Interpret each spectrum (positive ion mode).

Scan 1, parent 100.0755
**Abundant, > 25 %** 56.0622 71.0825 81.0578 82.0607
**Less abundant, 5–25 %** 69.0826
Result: Composition C5H10NO+; not identified further. (p = 0.91). Elutes at 8.7 min.
Ranked candidates for C5H9NO [M+H]+: 0.16 Cyclopentan-1-one oxime, ON=C1CCCC1; 0.10 4-aminopent-3-en-2-one, CC(=O)C=C(C)N; 0.03 2-aminopenta-1,4-dien-3-ol, C=CC(O)C(=C)N; 0.71 none of these

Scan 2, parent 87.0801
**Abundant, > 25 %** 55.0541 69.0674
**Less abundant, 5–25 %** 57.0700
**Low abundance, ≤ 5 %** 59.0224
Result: Peaks explained: 57.0700 C4H9+, 55.0541 C4H7+. Likely formula C5H10O ([M+H]+, ion C5H11O+). (p = 0.98). Elutes at 14.2 min.
Ranked candidates for C5H10O [M+H]+: 0.17 Isovaleraldehyde, CC(C)CC=O; 0.09 2-methylbutanal, CCC(C)C=O; 0.06 2-methyl-3-buten-2-ol, C=CC(C)(C)O; 0.04 2-penten-1-ol, CCC=CCO; 0.64 none of these

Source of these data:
Organism: Homo sapiens
Instrument: LTQ Orbitrap Velos (Thermo Scientific)
This injection: material: maternal plasma
Dataset: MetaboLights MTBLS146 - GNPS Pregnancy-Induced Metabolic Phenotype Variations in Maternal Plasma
Keywords: Homo sapiens
MassIVE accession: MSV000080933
